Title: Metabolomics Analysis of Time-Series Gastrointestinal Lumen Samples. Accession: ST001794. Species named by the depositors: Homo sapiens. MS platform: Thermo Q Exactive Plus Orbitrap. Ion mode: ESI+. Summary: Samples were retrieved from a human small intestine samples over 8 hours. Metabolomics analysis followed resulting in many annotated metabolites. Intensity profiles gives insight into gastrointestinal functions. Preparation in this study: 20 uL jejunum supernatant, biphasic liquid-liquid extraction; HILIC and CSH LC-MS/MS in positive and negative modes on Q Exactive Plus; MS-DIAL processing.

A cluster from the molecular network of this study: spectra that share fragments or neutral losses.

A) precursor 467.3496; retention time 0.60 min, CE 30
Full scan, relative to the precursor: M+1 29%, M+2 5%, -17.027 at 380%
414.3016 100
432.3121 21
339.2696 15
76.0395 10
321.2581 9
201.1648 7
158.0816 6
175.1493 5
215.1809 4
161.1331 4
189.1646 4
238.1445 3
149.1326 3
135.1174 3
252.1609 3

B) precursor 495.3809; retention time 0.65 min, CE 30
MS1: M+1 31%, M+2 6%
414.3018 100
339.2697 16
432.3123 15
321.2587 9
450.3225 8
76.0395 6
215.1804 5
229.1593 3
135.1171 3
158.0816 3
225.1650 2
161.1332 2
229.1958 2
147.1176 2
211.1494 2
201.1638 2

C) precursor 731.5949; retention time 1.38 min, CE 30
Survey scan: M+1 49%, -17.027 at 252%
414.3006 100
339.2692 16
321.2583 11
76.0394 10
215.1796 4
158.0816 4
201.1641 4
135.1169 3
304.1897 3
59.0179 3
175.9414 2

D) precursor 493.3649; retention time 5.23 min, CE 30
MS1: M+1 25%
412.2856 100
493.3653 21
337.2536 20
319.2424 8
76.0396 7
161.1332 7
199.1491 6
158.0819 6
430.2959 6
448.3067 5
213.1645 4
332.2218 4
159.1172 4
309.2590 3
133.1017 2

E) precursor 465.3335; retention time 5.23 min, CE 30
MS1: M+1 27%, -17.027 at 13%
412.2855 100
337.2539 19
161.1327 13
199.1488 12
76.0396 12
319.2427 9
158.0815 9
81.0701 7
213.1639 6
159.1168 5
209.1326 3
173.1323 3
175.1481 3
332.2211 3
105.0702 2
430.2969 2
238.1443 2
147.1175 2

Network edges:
A to B: +28.0313, +C2H4
E to A: +2.0161, +H2
D to B: +2.0160, +H2
B to C: +236.2140, +C16H28O

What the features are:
A: Tentative: Glycoursodeoxycholic acid (C26H43NO5, [M+NH4]+), CC(CCC(=O)NCC(=O)O)C1CCC2C3C(O)CC4CC(O)CCC4(C)C3CCC12C, or a close isomer.
B: Likely formula C28H47NO5 ([M+NH4]+, ion C28H51N2O5+). Class: Steroids and steroid derivatives.
E: Composition C26H45N2O5+; not identified further. Class: Steroids and steroid derivatives.
D: Ion C28H49N2O5+; neutral C28H48N2O5, RDBE 6; structure open.
C: Likely formula C44H75NO6 ([M+NH4]+, ion C44H79N2O6+). Class: Steroids and steroid derivatives.
